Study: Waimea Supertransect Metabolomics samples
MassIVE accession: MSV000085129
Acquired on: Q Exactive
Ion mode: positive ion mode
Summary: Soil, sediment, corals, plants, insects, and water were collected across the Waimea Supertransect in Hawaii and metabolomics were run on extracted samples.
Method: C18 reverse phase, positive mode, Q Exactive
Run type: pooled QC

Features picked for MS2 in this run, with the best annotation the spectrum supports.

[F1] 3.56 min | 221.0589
strong (>30%): 186.0900 [C10H10N4+•] 221.0588 [C10H10ClN4+ (precursor)]
medium (5-30%): 108.0685 [C6H8N2+•] 185.0822 [C10H9N4+ loss of HCl]
weak (<5%): 107.0606 [C6H7N2+] 169.0634
Call: Ion C10H10ClN4+, likely [M+H]+ of C10H9ClN4; structure open.
Ranked candidates for C10H9ClN4 [M+H]+: 4-N-(6-chloropyridazin-3-yl)benzene-1,4-diamine, Nc1ccc(Nc2ccc(Cl)nn2)cc1: 0.22; 4-N-(5-chloropyrimidin-2-yl)benzene-1,4-diamine, Nc1ccc(Nc2ncc(Cl)cn2)cc1: 0.04; Nc1ccc(Nc2nccc(Cl)n2)cc1 (in silico): 0.03; not listed: 0.71

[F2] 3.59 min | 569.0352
strong (>30%): 156.0114 285.0208
medium (5-30%): 92.0499 [C6H6N+] 108.0447 [C6H6NO+]
Call: The ion is C20H19Cl2N8O4S2+. Class: Benzene and substituted derivatives.

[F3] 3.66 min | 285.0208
strong (>30%): 108.0448 [C6H6NO+] 156.0114 [C6H6NO2S+ (*S(=O)(=O)c1ccc(N)cc1)]
medium (5-30%): 92.0500 [C6H6N+ (*c1ccc(N)cc1)] 130.0168 [C4H5ClN3+ (*Nc1ccc(Cl)nn1)] 285.0208 [C10H10ClN4O2S+ (precursor)]
weak (<5%): 110.0605 [C6H8NO+]
Call: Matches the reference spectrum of Sulfachloropyridazine. Formula C10H9ClN4O2S, ion [M+H]+, structure Nc1ccc(S(=O)(=O)Nc2ccc(Cl)nn2)cc1.

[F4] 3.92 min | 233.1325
strong (>30%): 91.0548 [C7H7+] 233.1325 [C18H17+ (precursor)]
medium (5-30%): 105.0703 [C8H9+] 117.0701 [C9H9+] 155.0855 [C12H11+ loss of C6H6] 191.0855 [C15H11+ loss of C3H6] 204.0935 [C16H12+•] 205.1013 [C16H13+ loss of C2H4] 218.1090 [C17H14+•]
weak (<5%): 129.0702 [C10H9+] 141.0699 [C11H9+ loss of C7H8] 178.0776 192.0936 203.0853 [C16H11+ loss of C2H6]
Call: The ion is C18H17+.

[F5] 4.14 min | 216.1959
strong (>30%): 81.0705 [C6H9+] 83.0861 [C6H11+] 97.1016 [C7H13+] 107.0859 [C8H11+] 163.1481 [C12H19+ loss of 2 H2O + NH3] 181.1588 [C12H21O+ loss of H2O + NH3]
medium (5-30%): 79.0549 [C6H7+] 86.0608 [C4H8NO+] 93.0702 [C7H9+] 95.0858 [C7H11+] 97.0653 [C6H9O+] 100.0762 [C5H10NO+] 109.1016 [C8H13+] 111.0807 [C7H11O+] 114.0915 [C6H12NO+] 115.0756 [C6H11O2+] 121.1014 [C9H13+ loss of C3H13NO2] 123.1173 [C9H15+ loss of C3H11NO2] 125.0962 135.1171 [C10H15+ loss of C2H11NO2] 139.1120 [C9H15O+ loss of C3H11NO] 198.1851 [C12H24NO+ loss of H2O] 216.1955 [C12H26NO2+ (precursor)]
weak (<5%): 83.0498 85.0654 [C5H9O+] 85.1018 111.1175 115.1117 156.1752 [C10H22N+ loss of C2H4O2]
Call: The ion is C12H26NO2+.

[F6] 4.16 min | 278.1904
strong (>30%): 91.0548 [C7H7+ benzyl/tropylium] 233.1325 [C18H17+ loss of C2H7N] 278.1903 [C20H24N+ (precursor)]
medium (5-30%): 84.0814 [C5H10N+] 105.0703 [C8H9+] 117.0702 [C9H9+] 155.0855 [C12H11+] 191.0856 [C15H11+ loss of C5H13N] 205.1013 [C16H13+ (*C=C1c2ccccc2CCc2ccccc21)] 218.1091 [C17H14+•]
weak (<5%): 129.0700 [C10H9+] 178.0777 179.0856 [C14H11+ loss of C6H13N] 193.1014 [C15H13+ loss of C5H11N] 204.0936
Call: C20H23N, seen as [M+H]+. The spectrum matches Amitriptyline, CN(C)CCC=C1c2ccccc2CCc2ccccc21 (MSI level 2). No standard was run, so an isomer is possible.

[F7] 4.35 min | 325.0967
strong (>30%): 108.0449 [C6H6NO+] 142.0611 [C5H8N3O2+] 156.0114 [C6H6NO2S+] 170.0923 [C7H12N3O2+] 325.0964 [C13H17N4O4S+ (precursor)]
medium (5-30%): 92.0501 [C6H6N+] 231.0877 [C11H11N4O2+ loss of C2H6O2S] 232.0384 [C7H10N3O4S+ loss of C6H7N] 259.1188 [C13H15N4O2+ loss of H2O2S] 297.0657 [C11H13N4O4S+ loss of C2H4]
weak (<5%): 169.0848 204.0071 [C5H6N3O4S+]
Call: Ion C13H17N4O4S+, likely [M+H]+ of C13H16N4O4S; structure open.
Ranked candidates for C13H16N4O4S [M+H]+: CCOc1nc(NS(=O)(=O)c2ccc(N)cc2)cc(OC)n1 (in silico): 0.09; CCOc1cc(NS(=O)(=O)c2ccc(N)cc2)nc(OC)n1 (in silico): 0.05; CCOc1cc(OC)nc(NS(=O)(=O)c2ccc(N)cc2)n1 (in silico): 0.03; not listed: 0.83

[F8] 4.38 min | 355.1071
strong (>30%): 259.1189 [C13H15N4O2+ loss of CH4O3S] 305.0703 [C13H13N4O3S+ loss of CH6O2]
medium (5-30%): 168.0771 [C7H10N3O2+] 186.0665 [C10H8N3O+] 200.0820 [C11H10N3O+] 229.0725 [C11H9N4O2+] 242.0926 [C13H12N3O2+] 243.0875 [C12H11N4O2+] 244.0955 [C12H12N4O2+•] 257.1034 [C13H13N4O2+ loss of CH6O3S] 323.0815 [C13H15N4O4S+ loss of CH4O]
weak (<5%): 156.0113 161.0710 [C9H9N2O+] 167.0277 [C7H7N2OS+] 187.0748
Call: Ion C14H19N4O5S+, likely [M+H]+ of C14H18N4O5S; structure open.

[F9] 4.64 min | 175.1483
strong (>30%): 119.0860 [C9H11+ loss of C4H8] 133.1014 [C10H13+ loss of C3H6] 175.1481 [C13H19+ (precursor)]
medium (5-30%): 79.0553 [C6H7+ loss of C7H12] 81.0706 [C6H9+ loss of C7H10] 91.0548 [C7H7+ loss of C6H12] 93.0706 [C7H9+ loss of C6H10] 95.0863 [C7H11+ loss of C6H8] 105.0705 [C8H9+ loss of C5H10] 106.1286 107.0862 [C8H11+ loss of C5H8] 115.8493 126.9550 147.1171 [C11H15+ loss of C2H4]
Call: The ion is C13H19+.

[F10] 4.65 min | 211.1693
strong (>30%): 81.0705 [C6H9+] 95.0861 [C7H11+] 109.1016 [C8H13+] 133.1013 [C10H13+ loss of C3H10O2] 175.1483 [C13H19+ loss of 2 H2O]
medium (5-30%): 79.0550 [C6H7+] 83.0861 [C6H11+] 85.0652 [C5H9O+] 91.0549 [C7H7+] 93.0704 [C7H9+] 97.0653 [C6H9O+] 97.1016 [C7H13+] 105.0704 [C8H9+] 107.0858 [C8H11+] 111.0809 [C7H11O+] 119.0860 123.1173 [C9H15+ loss of C4H8O2] 135.1170 [C10H15+ loss of C3H8O2] 137.0962 [C9H13O+ loss of C4H10O] 147.1168 [C11H15+ loss of C2H8O2] 149.1326 [C11H17+ loss of C2H6O2] 151.1487 [C11H19+ loss of C2H4O2] 193.1587 [C13H21O+ loss of H2O] 211.1695 [C13H23O2+ (precursor)]
weak (<5%): 122.0200 125.0961 [C8H13O+ loss of C5H10O] 151.1113 [C10H15O+ loss of C3H8O]
Call: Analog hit: 3-hydroxylauric acid | CCCCCCCCCC(O)CC(=O)O | [M+H-H2O]+ | delta +12.0000 | +C. That gives C13H23O2+. Treat the relationship as a lead only.

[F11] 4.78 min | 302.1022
strong (>30%): 256.0603 [C14H10NO4+ loss of C2H6O] 274.0708 [C14H12NO5+ loss of C2H4]
Call: Ion C16H16NO5+, likely [M+H]+ of C16H15NO5; structure open.

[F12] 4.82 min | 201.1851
strong (>30%): 81.0705 [C6H9+] 95.0860 [C7H11+] 109.1015 [C8H13+ loss of C4H12O2]
medium (5-30%): 83.0861 [C6H11+] 97.1017 [C7H13+] 123.1170 [C9H15+ loss of C3H10O2] 141.1276 [C9H17O+ loss of C3H8O] 165.1638 [C12H21+ loss of 2 H2O] 183.1743 [C12H23O+ loss of H2O]
weak (<5%): 85.0653 111.1171 127.1120 128.9510 201.1848 [C12H25O2+ (precursor)]
Call: Ion C12H25O2+, likely [M+H]+ of C12H24O2; structure open.

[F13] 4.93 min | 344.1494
strong (>30%): 298.1074 [C17H16NO4+ loss of C2H6O] 316.1179 [C17H18NO5+ loss of C2H4]
medium (5-30%): 266.0815 [C16H12NO3+ loss of C3H10O2] 284.0921 [C16H14NO4+ loss of C3H8O] 312.0865 330.0977
Call: Ion C19H22NO5+, likely [M+H]+ of C19H21NO5; structure open.

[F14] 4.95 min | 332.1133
strong (>30%): 272.0916 [C15H14NO4+ loss of C2H4O2] 290.1032 [C15H16NO5+ loss of C2H2O] 299.1153 300.0867 [C16H14NO5+ loss of CH4O] 304.1178 [C16H18NO5+ loss of CO] 318.0974 [C16H16NO6+ loss of CH2] 332.1133 [C17H18NO6+ (precursor)]
medium (5-30%): 159.1051 [C11H13N+•] 163.0994 [C10H13NO+•] 176.1077 [C11H14NO+] 178.0860 [C10H12NO2+] 199.0998 200.1082 [C13H14NO+] 204.1022 [C12H14NO2+] 216.1022 [C13H14NO2+] 217.1103 [C13H15NO2+•] 227.0936 228.1032 [C14H14NO2+] 244.0967 [C14H14NO3+ loss of C3H4O3] 248.1278 254.0819 [C15H12NO3+ loss of C2H6O3] 255.0901 273.0991 282.0771 [C16H12NO4+ loss of CH6O2] 283.0836 286.1080 [C16H16NO4+ loss of CH2O2]
weak (<5%): 153.0183 187.1002 188.1076 [C12H14NO+] 215.0952 244.0614 256.0966 [C15H14NO3+ loss of C2H4O3] 258.1135 271.1202 276.1244 298.1085
Call: Ion C17H18NO6+, likely [M+H]+ of C17H17NO6; structure open.

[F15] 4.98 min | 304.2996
strong (>30%): 91.0548 [C7H7+] 304.2999 [C21H38N+ (precursor)]
medium (5-30%): 212.2374 [C14H30N+ loss of C7H8]
Call: The ion is C21H38N+. Class: Benzene and substituted derivatives.

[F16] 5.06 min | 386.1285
strong (>30%): 229.1086 [C12H13N4O+] 386.1279 [C18H20N5O3S+ (precursor)]
medium (5-30%): 108.0446 [C6H6NO+] 156.0114 [C6H6NO2S+] 230.1164 [C12H14N4O+•] 231.1240 [C12H15N4O+] 320.1515
weak (<5%): 92.0503 [C6H6N+] 106.0654 [C7H8N+] 180.8409 202.0969 215.0921 241.7763 293.0697 311.0834 355.6611
Call: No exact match. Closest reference: Sulfapyrazole, Cc1cc(NS(=O)(=O)c2ccc(N)cc2)n(-c2ccccc2)n1 ([M+H]+ 329.1067), shifted by +57.0215 (+C2H3NO). Likely C18H19N5O3S, observed as [M+H]+. Treat the relationship as a lead only.

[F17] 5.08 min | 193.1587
strong (>30%): 95.0861 [C7H11+ loss of C6H10O] 119.0858 [C9H11+ loss of C4H10O] 133.1013 [C10H13+ loss of C3H8O] 175.1482 [C13H19+ loss of H2O] 193.1588 [C13H21O+ (precursor)]
medium (5-30%): 79.0550 [C6H7+] 81.0705 [C6H9+] 85.0654 [C5H9O+] 91.0549 [C7H7+] 93.0706 [C7H9+] 97.0651 [C6H9O+ loss of C7H12] 105.0703 [C8H9+ loss of C5H12O] 107.0860 [C8H11+ loss of C5H10O] 109.1015 [C8H13+ loss of C5H8O] 121.1012 [C9H13+ loss of C4H8O] 135.1168 [C10H15+ loss of C3H6O] 147.1169 [C11H15+ loss of C2H6O] 149.1327 [C11H17+ loss of C2H4O]
weak (<5%): 111.0809 [C7H11O+ loss of C6H10] 123.0807 137.0959
Call: The ion is C13H21O+. May be an in-source fragment.

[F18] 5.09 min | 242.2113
strong (>30%): 242.2115 [C14H28NO2+ (precursor)]
medium (5-30%): 81.0705 [C6H9+] 83.0862 [C6H11+] 93.0704 [C7H9+] 95.0861 [C7H11+] 109.1016 [C8H13+] 119.0858 [C9H11+] 133.1014 [C10H13+] 175.1482 [C13H19+ loss of CH9NO2] 210.1854 [C13H24NO+ loss of CH4O] 225.1850 [C14H25O2+ loss of NH3]
weak (<5%): 79.0549 [C6H7+] 84.0814 [C5H10N+] 85.0654 [C5H9O+] 86.0608 [C4H8NO+] 91.0547 [C7H7+] 97.0652 [C6H9O+] 97.1016 [C7H13+] 98.0970 [C6H12N+] 100.0761 [C5H10NO+] 105.0704 [C8H9+] 107.0859 [C8H11+] 111.0808 [C7H11O+] 114.0920 [C6H12NO+] 121.1013 [C9H13+] 123.0807 [C8H11O+] 123.1173 [C9H15+] 125.0963 [C8H13O+] 128.1072 135.1169 137.0963 147.1168 [C11H15+ loss of C3H13NO2] 149.1325 [C11H17+ loss of C3H11NO2] 151.1480 [C11H19+ loss of C3H9NO2] 192.1750 [C13H22N+ loss of CH6O2] 193.1588 [C13H21O+ loss of CH7NO]
Call: The ion is C14H28NO2+.
